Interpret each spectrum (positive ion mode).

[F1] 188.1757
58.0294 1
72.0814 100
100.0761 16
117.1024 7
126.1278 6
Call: Likely formula C9H21N3O ([M+H]+, ion C9H22N3O+). Likely class: Carboxylic acids and derivatives. Estimated probability 0.99. CE 30.
Assigned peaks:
72.0814 C4H10N+
100.0761 C5H10NO+ (loss of C4H12N2)
117.1024 C5H13N2O+ (loss of C4H9N)
126.1278 C8H16N+ (loss of CH6N2O)
Ranked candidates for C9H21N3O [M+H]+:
N1-Acetylspermidine, CC(=O)NCCCNCCCCN, p=27%
something else, p=73%

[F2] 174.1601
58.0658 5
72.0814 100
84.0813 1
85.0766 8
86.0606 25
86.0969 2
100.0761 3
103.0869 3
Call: Likely formula C8H19N3O ([M+H]+, ion C8H20N3O+). Likely class: Carboxylic acids and derivatives. Estimated probability 0.92. CE 30.
Assigned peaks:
58.0658 C3H8N+
72.0814 C4H10N+
85.0766 C4H9N2+ (loss of C4H11NO)
86.0606 C4H8NO+ (loss of C4H12N2)
Ranked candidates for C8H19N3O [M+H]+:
N-[3-(4-aminobutylamino)propyl]formamide, NCCCCNCCCNC=O (in silico), p=9%
NCCCCN(C=O)CCCN (in silico), p=6%
NCCCNCCCCNC=O (in silico), p=3%
something else, p=82%

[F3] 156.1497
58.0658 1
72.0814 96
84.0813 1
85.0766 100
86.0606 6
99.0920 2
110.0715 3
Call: Likely formula C8H17N3 ([M+H]+, ion C8H18N3+). Estimated probability 0.96. CE 30.
Assigned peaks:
72.0814 C4H10N+ (loss of C4H8N2)
85.0766 C4H9N2+ (loss of C4H9N)

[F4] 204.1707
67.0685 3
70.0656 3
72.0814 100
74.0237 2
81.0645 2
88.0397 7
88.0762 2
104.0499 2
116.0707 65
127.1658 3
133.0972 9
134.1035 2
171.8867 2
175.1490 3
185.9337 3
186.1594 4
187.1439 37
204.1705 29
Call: Likely formula C9H21N3O2 ([M+H]+, ion C9H22N3O2+). Estimated probability 0.94. CE 30.
Assigned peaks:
72.0814 C4H10N+
88.0397 C3H6NO2+
116.0707 C5H10NO2+ (loss of C4H12N2)
133.0972 C5H13N2O2+ (loss of C4H9N)
187.1439 C9H19N2O2+ (loss of NH3)
204.1705 precursor
Ranked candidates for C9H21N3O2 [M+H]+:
NCCCCNCCCNC(=O)CO (in silico), p=13%
NCCCNCCCCNC(=O)CO (in silico), p=10%
something else, p=77%

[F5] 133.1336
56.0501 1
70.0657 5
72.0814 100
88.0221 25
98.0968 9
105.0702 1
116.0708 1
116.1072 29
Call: Composition C6H17N2O+; not identified further. Estimated probability 1.00. CE 30.
Assigned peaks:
70.0657 C4H8N+ (loss of C2H9NO)
72.0814 C4H10N+ (loss of C2H7NO)
98.0968 C6H12N+ (loss of H2O + NH3)
116.1072 C6H14NO+ (loss of NH3)

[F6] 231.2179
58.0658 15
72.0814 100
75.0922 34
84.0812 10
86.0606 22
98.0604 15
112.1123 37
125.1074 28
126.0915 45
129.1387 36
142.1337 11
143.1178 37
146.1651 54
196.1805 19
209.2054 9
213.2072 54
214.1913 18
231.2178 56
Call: Likely formula C11H26N4O ([M+H]+, ion C11H27N4O+). Estimated probability 0.95. CE 30.
Assigned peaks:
58.0658 C3H8N+
72.0814 C4H10N+
75.0922 C3H11N2+
84.0812 C5H10N+
86.0606 C4H8NO+
98.0604 C5H8NO+
112.1123 C7H14N+
125.1074 C7H13N2+
126.0915 C7H12NO+
129.1387 C7H17N2+
142.1337 C7H16N3+ (loss of C4H11NO)
143.1178 C7H15N2O+ (loss of C4H12N2)
146.1651 C7H20N3+ (loss of C4H7NO)
196.1805 C11H22N3+ (loss of H2O + NH3)
213.2072 C11H25N4+ (loss of H2O)
214.1913 C11H24N3O+ (loss of NH3)
231.2178 precursor
Ranked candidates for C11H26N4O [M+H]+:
NCCCCNCCCNC(=O)CCCN (in silico), p=17%
NCCCNCCCCNC(=O)CCCN (in silico), p=3%
something else, p=80%

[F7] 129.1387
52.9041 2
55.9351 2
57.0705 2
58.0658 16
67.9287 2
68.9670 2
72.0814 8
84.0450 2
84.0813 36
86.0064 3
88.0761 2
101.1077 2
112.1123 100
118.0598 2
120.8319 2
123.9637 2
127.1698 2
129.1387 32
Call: Composition C7H17N2+; not identified further. Possibly formed in the source. Estimated probability 1.00. CE 30.
Assigned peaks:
58.0658 C3H8N+ (loss of C4H9N)
72.0814 C4H10N+ (loss of C3H7N)
84.0813 C5H10N+ (loss of C2H7N)
112.1123 C7H14N+ (loss of NH3)
129.1387 precursor

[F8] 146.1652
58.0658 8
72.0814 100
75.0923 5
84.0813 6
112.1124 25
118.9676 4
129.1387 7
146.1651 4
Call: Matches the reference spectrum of spermidine. Formula C7H19N3, ion [M+H]+, structure NCCCCNCCCN. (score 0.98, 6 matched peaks). CE 30.
Assigned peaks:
58.0658 C3H8N+ (loss of C4H12N2)
72.0814 C4H10N+ (piece *CCCCN)
75.0923 C3H11N2+ (loss of C4H9N)
129.1387 C7H17N2+ (loss of NH3)
146.1651 precursor

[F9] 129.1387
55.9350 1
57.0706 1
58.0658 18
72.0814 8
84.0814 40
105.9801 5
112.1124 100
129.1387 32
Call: Composition C7H17N2+; not identified further. Estimated probability 1.00. CE 30.
Assigned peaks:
58.0658 C3H8N+ (loss of C4H9N)
72.0814 C4H10N+ (loss of C3H7N)
84.0814 C5H10N+ (loss of C2H7N)
112.1124 C7H14N+ (loss of NH3)
129.1387 precursor

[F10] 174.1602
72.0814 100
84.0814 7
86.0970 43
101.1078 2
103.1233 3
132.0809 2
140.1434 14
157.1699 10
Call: Likely formula C8H19N3O ([M+H]+, ion C8H20N3O+). Estimated probability 0.93. CE 30.
Assigned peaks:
72.0814 C4H10N+
84.0814 C5H10N+ (loss of C3H10N2O)
86.0970 C5H12N+ (loss of C3H8N2O)
Ranked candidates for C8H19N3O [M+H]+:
4-amino-N-(4-aminobutyl)butanamide, NCCCCNC(=O)CCCN, p=26%
CC(CC(N)=O)NCCCCN, p=8%
something else, p=66%
